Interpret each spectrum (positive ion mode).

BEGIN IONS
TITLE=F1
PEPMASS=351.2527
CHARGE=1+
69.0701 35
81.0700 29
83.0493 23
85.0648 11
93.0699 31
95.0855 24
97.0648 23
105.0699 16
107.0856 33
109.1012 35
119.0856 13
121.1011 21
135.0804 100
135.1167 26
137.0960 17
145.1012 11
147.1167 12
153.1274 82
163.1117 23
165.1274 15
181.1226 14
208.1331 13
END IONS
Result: Ion C21H35O4+, likely [M+H]+ of C21H34O4; structure open. Confidence 0.83. tR 223 s.
Fragment ions: 181.1226 = C11H17O2+; 165.1274 = C11H17O+; 163.1117 = C11H15O+; 153.1274 = C10H17O+; 147.1167 = C11H15+; 145.1012 = C11H13+; 137.0960 = C9H13O+; 135.1167 = C10H15+; 135.0804 = C9H11O+; 121.1011 = C9H13+; 119.0856 = C9H11+; 109.1012 = C8H13+; 107.0856 = C8H11+; 105.0699 = C8H9+; 97.0648 = C6H9O+; 95.0855 = C7H11+; 93.0699 = C7H9+; 85.0648 = C5H9O+; 83.0493 = C5H7O+; 81.0700 = C6H9+; 69.0701 = C5H9+

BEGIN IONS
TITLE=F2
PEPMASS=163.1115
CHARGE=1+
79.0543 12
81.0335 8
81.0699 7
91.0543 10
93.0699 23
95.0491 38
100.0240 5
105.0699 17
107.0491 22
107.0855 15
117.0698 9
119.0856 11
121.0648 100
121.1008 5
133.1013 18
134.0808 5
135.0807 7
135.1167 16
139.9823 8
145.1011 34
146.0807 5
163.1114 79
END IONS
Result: The ion is C11H15O+. Confidence 1.00. tR 224 s.
Fragment ions: 163.1114 = precursor; 145.1011 = C11H13+ (loss of H2O); 135.1167 = C10H15+ (loss of CO); 135.0807 = C9H11O+ (loss of C2H4); 133.1013 = C10H13+ (loss of CH2O); 121.1008 = C9H13+ (loss of C2H2O); 121.0648 = C8H9O+ (loss of C3H6); 119.0856 = C9H11+ (loss of C2H4O); 117.0698 = C9H9+ (loss of C2H6O); 107.0855 = C8H11+ (loss of C3H4O); 107.0491 = C7H7O+ (loss of C4H8); 105.0699 = C8H9+ (loss of C3H6O); 95.0491 = C6H7O+ (loss of C5H8); 93.0699 = C7H9+ (loss of C4H6O); 91.0543 = C7H7+ (loss of C4H8O); 81.0699 = C6H9+ (loss of C5H6O); 81.0335 = C5H5O+ (loss of C6H10); 79.0543 = C6H7+ (loss of C5H8O)

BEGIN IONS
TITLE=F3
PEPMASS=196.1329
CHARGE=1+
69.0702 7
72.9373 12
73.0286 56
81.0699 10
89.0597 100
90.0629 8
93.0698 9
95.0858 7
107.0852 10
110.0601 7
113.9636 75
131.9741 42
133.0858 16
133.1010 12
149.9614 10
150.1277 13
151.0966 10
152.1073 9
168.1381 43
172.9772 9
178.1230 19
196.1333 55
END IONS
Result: The ion is C11H18NO2+. Confidence 0.99. tR 225 s.
Fragment ions: 196.1333 = precursor; 178.1230 = C11H16NO+ (loss of H2O); 168.1381 = C10H18NO+ (loss of CO); 152.1073 = C9H14NO+ (loss of C2H4O); 150.1277 = C10H16N+ (loss of CH2O2); 133.1010 = C10H13+ (loss of CH5NO2); 110.0601 = C6H8NO+ (loss of C5H10O); 107.0852 = C8H11+ (loss of C3H7NO2); 95.0858 = C7H11+; 93.0698 = C7H9+; 81.0699 = C6H9+; 73.0286 = C3H5O2+; 69.0702 = C5H9+

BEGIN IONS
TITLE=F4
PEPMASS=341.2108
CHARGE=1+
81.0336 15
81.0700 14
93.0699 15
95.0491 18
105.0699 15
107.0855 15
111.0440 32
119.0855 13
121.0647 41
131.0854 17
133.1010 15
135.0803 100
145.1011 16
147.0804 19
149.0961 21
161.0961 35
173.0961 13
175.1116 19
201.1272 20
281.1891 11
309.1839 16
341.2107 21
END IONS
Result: The ion is C22H29O3+. Confidence 1.00. tR 227 s.
Fragment ions: 341.2107 = precursor; 309.1839 = C21H25O2+ (loss of CH4O); 281.1891 = C20H25O+ (loss of C2H4O2); 201.1272 = C14H17O+; 175.1116 = C12H15O+; 173.0961 = C12H13O+; 161.0961 = C11H13O+; 149.0961 = C10H13O+; 147.0804 = C10H11O+; 145.1011 = C11H13+; 135.0803 = C9H11O+; 133.1010 = C10H13+; 131.0854 = C10H11+; 121.0647 = C8H9O+; 119.0855 = C9H11+; 111.0440 = C6H7O2+; 107.0855 = C8H11+; 105.0699 = C8H9+; 95.0491 = C6H7O+; 93.0699 = C7H9+; 81.0700 = C6H9+; 81.0336 = C5H5O+

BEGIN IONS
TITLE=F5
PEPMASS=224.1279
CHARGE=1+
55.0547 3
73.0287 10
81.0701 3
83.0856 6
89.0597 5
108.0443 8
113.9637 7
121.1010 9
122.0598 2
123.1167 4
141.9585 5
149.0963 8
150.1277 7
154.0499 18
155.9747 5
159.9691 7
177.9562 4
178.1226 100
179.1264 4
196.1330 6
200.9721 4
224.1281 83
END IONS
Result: The ion is C12H18NO3+. Confidence 1.00. tR 229 s.
Fragment ions: 224.1281 = precursor; 196.1330 = C11H18NO2+ (loss of CO); 178.1226 = C11H16NO+ (loss of CH2O2); 154.0499 = C7H8NO3+ (loss of C5H10); 150.1277 = C10H16N+ (loss of C2H2O3); 149.0963 = C10H13O+ (loss of C2H5NO2); 123.1167 = C9H15+; 121.1010 = C9H13+; 108.0443 = C6H6NO+; 83.0856 = C6H11+; 73.0287 = C3H5O2+

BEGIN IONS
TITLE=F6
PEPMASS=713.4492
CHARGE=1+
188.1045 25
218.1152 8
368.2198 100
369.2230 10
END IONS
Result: Unknown. tR 230 s.

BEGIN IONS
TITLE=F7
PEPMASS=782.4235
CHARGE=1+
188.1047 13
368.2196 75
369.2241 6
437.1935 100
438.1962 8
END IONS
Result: Unassigned. tR 232 s.

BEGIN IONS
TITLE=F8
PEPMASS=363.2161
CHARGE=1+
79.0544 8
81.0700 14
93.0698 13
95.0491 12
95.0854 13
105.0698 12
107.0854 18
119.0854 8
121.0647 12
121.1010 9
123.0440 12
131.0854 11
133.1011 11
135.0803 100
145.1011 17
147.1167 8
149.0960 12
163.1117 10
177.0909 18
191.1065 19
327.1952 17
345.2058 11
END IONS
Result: Ion C21H31O5+, likely [M+H]+ of C21H30O5; structure open. Confidence 0.82. tR 233 s.
Fragment ions: 345.2058 = C21H29O4+ (loss of H2O); 327.1952 = C21H27O3+ (loss of 2 H2O); 191.1065 = C12H15O2+; 177.0909 = C11H13O2+; 163.1117 = C11H15O+; 149.0960 = C10H13O+; 147.1167 = C11H15+; 145.1011 = C11H13+; 135.0803 = C9H11O+; 133.1011 = C10H13+; 131.0854 = C10H11+; 123.0440 = C7H7O2+; 121.1010 = C9H13+; 121.0647 = C8H9O+; 119.0854 = C9H11+; 107.0854 = C8H11+; 105.0698 = C8H9+; 95.0854 = C7H11+; 95.0491 = C6H7O+; 93.0698 = C7H9+; 81.0700 = C6H9+; 79.0544 = C6H7+

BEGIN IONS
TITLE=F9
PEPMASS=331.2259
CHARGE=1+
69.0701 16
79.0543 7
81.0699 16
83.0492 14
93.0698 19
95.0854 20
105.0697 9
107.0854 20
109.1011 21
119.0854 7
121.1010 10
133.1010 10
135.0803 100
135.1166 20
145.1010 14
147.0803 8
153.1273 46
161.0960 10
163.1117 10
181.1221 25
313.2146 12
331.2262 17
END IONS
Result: The ion is C21H31O3+. Confidence 1.00. tR 233 s.
Fragment ions: 331.2262 = precursor; 181.1221 = C11H17O2+; 163.1117 = C11H15O+; 161.0960 = C11H13O+; 153.1273 = C10H17O+; 147.0803 = C10H11O+; 145.1010 = C11H13+; 135.1166 = C10H15+; 135.0803 = C9H11O+; 133.1010 = C10H13+; 121.1010 = C9H13+; 119.0854 = C9H11+; 109.1011 = C8H13+; 107.0854 = C8H11+; 105.0697 = C8H9+; 95.0854 = C7H11+; 93.0698 = C7H9+; 83.0492 = C5H7O+; 81.0699 = C6H9+; 79.0543 = C6H7+; 69.0701 = C5H9+

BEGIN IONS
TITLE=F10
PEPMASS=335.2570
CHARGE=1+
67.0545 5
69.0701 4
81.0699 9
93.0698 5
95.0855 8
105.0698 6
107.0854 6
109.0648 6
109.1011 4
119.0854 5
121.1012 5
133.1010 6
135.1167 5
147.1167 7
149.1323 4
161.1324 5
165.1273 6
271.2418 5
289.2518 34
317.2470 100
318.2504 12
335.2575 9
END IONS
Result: The ion is C21H35O3+. Confidence 0.99. tR 238 s.
Fragment ions: 335.2575 = precursor; 317.2470 = C21H33O2+ (loss of H2O); 289.2518 = C20H33O+ (loss of CH2O2); 271.2418 = C20H31+ (loss of CH2O2 + H2O); 165.1273 = C11H17O+; 161.1324 = C12H17+; 149.1323 = C11H17+; 147.1167 = C11H15+; 135.1167 = C10H15+; 133.1010 = C10H13+; 121.1012 = C9H13+; 119.0854 = C9H11+; 109.1011 = C8H13+; 109.0648 = C7H9O+; 107.0854 = C8H11+; 105.0698 = C8H9+; 95.0855 = C7H11+; 93.0698 = C7H9+; 81.0699 = C6H9+; 69.0701 = C5H9+; 67.0545 = C5H7+

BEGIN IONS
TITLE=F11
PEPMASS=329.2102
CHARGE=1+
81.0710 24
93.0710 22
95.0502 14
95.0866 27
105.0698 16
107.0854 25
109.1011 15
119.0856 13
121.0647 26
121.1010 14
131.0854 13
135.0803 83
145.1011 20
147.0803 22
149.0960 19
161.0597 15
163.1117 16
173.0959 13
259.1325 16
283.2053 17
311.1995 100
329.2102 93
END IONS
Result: The ion is C21H29O3+. Confidence 1.00. tR 239 s.
Fragment ions: 329.2102 = precursor; 311.1995 = C21H27O2+ (loss of H2O); 283.2053 = C20H27O+ (loss of CH2O2); 259.1325 = C16H19O3+ (loss of C5H10); 173.0959 = C12H13O+; 163.1117 = C11H15O+; 161.0597 = C10H9O2+; 149.0960 = C10H13O+; 147.0803 = C10H11O+; 145.1011 = C11H13+; 135.0803 = C9H11O+; 131.0854 = C10H11+; 121.1010 = C9H13+; 121.0647 = C8H9O+; 119.0856 = C9H11+; 109.1011 = C8H13+; 107.0854 = C8H11+; 105.0698 = C8H9+

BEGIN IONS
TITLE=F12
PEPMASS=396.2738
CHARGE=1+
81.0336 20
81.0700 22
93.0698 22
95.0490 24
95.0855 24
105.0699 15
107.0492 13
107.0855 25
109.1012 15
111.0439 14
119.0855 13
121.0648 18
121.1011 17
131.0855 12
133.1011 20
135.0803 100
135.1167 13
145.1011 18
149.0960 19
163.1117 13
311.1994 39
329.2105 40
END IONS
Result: The ion is C22H38NO5+. Confidence 1.00. tR 241 s.
Fragment ions: 329.2105 = C21H29O3+ (loss of CH9NO2); 311.1994 = C21H27O2+ (loss of CH11NO3); 163.1117 = C11H15O+; 149.0960 = C10H13O+; 145.1011 = C11H13+; 135.1167 = C10H15+; 135.0803 = C9H11O+; 133.1011 = C10H13+; 131.0855 = C10H11+; 121.1011 = C9H13+; 121.0648 = C8H9O+; 119.0855 = C9H11+; 111.0439 = C6H7O2+; 109.1012 = C8H13+; 107.0855 = C8H11+; 107.0492 = C7H7O+; 105.0699 = C8H9+; 95.0855 = C7H11+; 95.0490 = C6H7O+; 93.0698 = C7H9+; 81.0700 = C6H9+; 81.0336 = C5H5O+

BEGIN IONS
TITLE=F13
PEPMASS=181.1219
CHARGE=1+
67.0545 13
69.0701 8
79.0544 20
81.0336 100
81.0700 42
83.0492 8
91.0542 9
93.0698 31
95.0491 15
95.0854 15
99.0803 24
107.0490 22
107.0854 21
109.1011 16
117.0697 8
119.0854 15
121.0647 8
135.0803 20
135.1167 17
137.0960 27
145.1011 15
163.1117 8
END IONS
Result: The ion is C11H17O2+. Confidence 1.00. tR 242 s.
Fragment ions: 163.1117 = C11H15O+ (loss of H2O); 145.1011 = C11H13+ (loss of 2 H2O); 137.0960 = C9H13O+ (loss of C2H4O); 135.1167 = C10H15+ (loss of CH2O2); 135.0803 = C9H11O+ (loss of C2H6O); 121.0647 = C8H9O+ (loss of C3H8O); 119.0854 = C9H11+ (loss of C2H6O2); 117.0697 = C9H9+ (loss of C2H8O2); 109.1011 = C8H13+ (loss of C3H4O2); 107.0854 = C8H11+ (loss of C3H6O2); 107.0490 = C7H7O+ (loss of C4H10O); 99.0803 = C6H11O+ (loss of C5H6O); 95.0854 = C7H11+ (loss of C4H6O2); 95.0491 = C6H7O+ (loss of C5H10O); 93.0698 = C7H9+ (loss of C4H8O2); 91.0542 = C7H7+ (loss of C4H10O2); 83.0492 = C5H7O+ (loss of C6H10O); 81.0700 = C6H9+; 81.0336 = C5H5O+; 79.0544 = C6H7+; 69.0701 = C5H9+; 67.0545 = C5H7+

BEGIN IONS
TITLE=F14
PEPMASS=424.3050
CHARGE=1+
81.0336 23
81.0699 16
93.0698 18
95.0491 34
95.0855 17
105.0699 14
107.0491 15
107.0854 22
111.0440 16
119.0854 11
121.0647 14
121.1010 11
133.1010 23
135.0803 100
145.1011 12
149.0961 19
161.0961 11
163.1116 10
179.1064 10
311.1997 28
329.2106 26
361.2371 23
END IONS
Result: Ion C24H42NO5+, likely [M+NH4]+ of C24H38O5; structure open. Confidence 0.98. tR 242 s.
Fragment ions: 361.2371 = C22H33O4+ (loss of C2H9NO); 329.2106 = C21H29O3+ (loss of C3H13NO2); 311.1997 = C21H27O2+; 179.1064 = C11H15O2+; 163.1116 = C11H15O+; 161.0961 = C11H13O+; 149.0961 = C10H13O+; 145.1011 = C11H13+; 135.0803 = C9H11O+; 133.1010 = C10H13+; 121.1010 = C9H13+; 121.0647 = C8H9O+; 119.0854 = C9H11+; 111.0440 = C6H7O2+; 107.0854 = C8H11+; 107.0491 = C7H7O+; 105.0699 = C8H9+; 95.0855 = C7H11+; 95.0491 = C6H7O+; 93.0698 = C7H9+; 81.0699 = C6H9+; 81.0336 = C5H5O+

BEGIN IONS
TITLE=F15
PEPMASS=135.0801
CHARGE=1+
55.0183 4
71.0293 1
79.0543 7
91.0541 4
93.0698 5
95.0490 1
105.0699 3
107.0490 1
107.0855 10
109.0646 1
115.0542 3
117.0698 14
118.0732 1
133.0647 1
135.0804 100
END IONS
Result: The ion is C9H11O+. Confidence 1.00. tR 250 s.
Fragment ions: 135.0804 = precursor; 117.0698 = C9H9+ (loss of H2O); 109.0646 = C7H9O+ (loss of C2H2); 107.0855 = C8H11+ (loss of CO); 107.0490 = C7H7O+ (loss of C2H4); 105.0699 = C8H9+ (loss of CH2O); 95.0490 = C6H7O+ (loss of C3H4); 93.0698 = C7H9+ (loss of C2H2O); 91.0541 = C7H7+ (loss of C2H4O); 79.0543 = C6H7+ (loss of C3H4O); 55.0183 = C3H3O+ (loss of C6H8)

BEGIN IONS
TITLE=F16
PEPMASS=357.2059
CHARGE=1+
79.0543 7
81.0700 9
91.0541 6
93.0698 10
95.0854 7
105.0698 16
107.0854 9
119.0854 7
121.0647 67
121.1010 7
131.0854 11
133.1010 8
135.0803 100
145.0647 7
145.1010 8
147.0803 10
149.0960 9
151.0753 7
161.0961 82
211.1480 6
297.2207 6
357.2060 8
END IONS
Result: The ion is C22H29O4+. Confidence 1.00. tR 250 s.
Fragment ions: 357.2060 = precursor; 211.1480 = C16H19+; 161.0961 = C11H13O+; 151.0753 = C9H11O2+; 149.0960 = C10H13O+; 147.0803 = C10H11O+; 145.1010 = C11H13+; 145.0647 = C10H9O+; 135.0803 = C9H11O+; 133.1010 = C10H13+; 131.0854 = C10H11+; 121.1010 = C9H13+; 121.0647 = C8H9O+; 119.0854 = C9H11+; 107.0854 = C8H11+; 105.0698 = C8H9+; 95.0854 = C7H11+; 93.0698 = C7H9+; 91.0541 = C7H7+; 81.0700 = C6H9+; 79.0543 = C6H7+

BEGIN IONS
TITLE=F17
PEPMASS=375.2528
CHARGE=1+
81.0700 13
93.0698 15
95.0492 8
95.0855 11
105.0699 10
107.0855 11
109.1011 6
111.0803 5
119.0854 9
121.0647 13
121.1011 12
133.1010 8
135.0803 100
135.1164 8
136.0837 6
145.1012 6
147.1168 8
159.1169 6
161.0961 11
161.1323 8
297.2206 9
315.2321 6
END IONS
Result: The ion is C23H35O4+. Confidence 1.00. tR 251 s.
Fragment ions: 315.2321 = C21H31O2+ (loss of C2H4O2); 297.2206 = C21H29O+ (loss of C2H6O3); 161.1323 = C12H17+; 161.0961 = C11H13O+; 159.1169 = C12H15+; 147.1168 = C11H15+; 145.1012 = C11H13+; 135.1164 = C10H15+; 135.0803 = C9H11O+; 133.1010 = C10H13+; 121.1011 = C9H13+; 121.0647 = C8H9O+; 119.0854 = C9H11+; 111.0803 = C7H11O+; 109.1011 = C8H13+; 107.0855 = C8H11+; 105.0699 = C8H9+; 95.0855 = C7H11+; 95.0492 = C6H7O+; 93.0698 = C7H9+; 81.0700 = C6H9+

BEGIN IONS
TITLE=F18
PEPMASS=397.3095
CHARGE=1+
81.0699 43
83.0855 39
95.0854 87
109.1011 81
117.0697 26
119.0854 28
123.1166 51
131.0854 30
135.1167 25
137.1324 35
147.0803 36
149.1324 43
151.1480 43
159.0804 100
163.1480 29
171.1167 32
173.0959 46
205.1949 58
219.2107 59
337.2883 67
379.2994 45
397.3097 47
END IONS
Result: The ion is C27H41O2+. Confidence 1.00. tR 252 s.
Fragment ions: 397.3097 = precursor; 379.2994 = C27H39O+ (loss of H2O); 337.2883 = C25H37+ (loss of C2H4O2); 219.2107 = C16H27+; 205.1949 = C15H25+; 173.0959 = C12H13O+; 171.1167 = C13H15+; 163.1480 = C12H19+; 159.0804 = C11H11O+; 151.1480 = C11H19+; 149.1324 = C11H17+; 147.0803 = C10H11O+; 137.1324 = C10H17+; 135.1167 = C10H15+; 131.0854 = C10H11+; 123.1166 = C9H15+; 119.0854 = C9H11+; 117.0697 = C9H9+; 109.1011 = C8H13+; 95.0854 = C7H11+; 83.0855 = C6H11+; 81.0699 = C6H9+

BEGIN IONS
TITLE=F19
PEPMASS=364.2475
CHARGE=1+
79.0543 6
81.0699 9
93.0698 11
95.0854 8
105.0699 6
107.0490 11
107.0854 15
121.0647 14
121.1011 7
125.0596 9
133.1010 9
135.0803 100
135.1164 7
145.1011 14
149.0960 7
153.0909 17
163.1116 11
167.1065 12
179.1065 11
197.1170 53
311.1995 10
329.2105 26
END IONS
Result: The ion is C21H34NO4+. Confidence 1.00. tR 253 s.
Fragment ions: 329.2105 = C21H29O3+ (loss of H2O + NH3); 311.1995 = C21H27O2+ (loss of 2 H2O + NH3); 197.1170 = C11H17O3+; 179.1065 = C11H15O2+; 167.1065 = C10H15O2+; 163.1116 = C11H15O+; 153.0909 = C9H13O2+; 149.0960 = C10H13O+; 145.1011 = C11H13+; 135.1164 = C10H15+; 135.0803 = C9H11O+; 133.1010 = C10H13+; 125.0596 = C7H9O2+; 121.1011 = C9H13+; 121.0647 = C8H9O+; 107.0854 = C8H11+; 107.0490 = C7H7O+; 105.0699 = C8H9+; 95.0854 = C7H11+; 93.0698 = C7H9+; 81.0699 = C6H9+; 79.0543 = C6H7+

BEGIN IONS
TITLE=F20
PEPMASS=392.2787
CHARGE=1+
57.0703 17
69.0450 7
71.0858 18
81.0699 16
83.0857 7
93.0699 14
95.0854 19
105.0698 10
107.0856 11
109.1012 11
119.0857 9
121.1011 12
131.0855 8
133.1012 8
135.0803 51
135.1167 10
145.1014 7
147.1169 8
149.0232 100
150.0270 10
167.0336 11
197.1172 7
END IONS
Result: The ion is C23H38NO4+. Confidence 0.99. tR 254 s.
Fragment ions: 197.1172 = C11H17O3+; 167.0336 = C8H7O4+; 149.0232 = C8H5O3+; 147.1169 = C11H15+; 145.1014 = C11H13+; 135.1167 = C10H15+; 135.0803 = C9H11O+; 133.1012 = C10H13+; 131.0855 = C10H11+; 121.1011 = C9H13+; 119.0857 = C9H11+; 109.1012 = C8H13+; 107.0856 = C8H11+; 105.0698 = C8H9+; 95.0854 = C7H11+; 93.0699 = C7H9+; 83.0857 = C6H11+; 81.0699 = C6H9+; 71.0858 = C5H11+; 57.0703 = C4H9+

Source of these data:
Source given for the study: environmental samples
Acquired on: Q Exactive
Preparation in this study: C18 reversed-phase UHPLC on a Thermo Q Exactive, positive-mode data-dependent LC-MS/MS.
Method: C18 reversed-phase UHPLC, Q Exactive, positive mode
Study: EMP 500 Metabolomics
Accession: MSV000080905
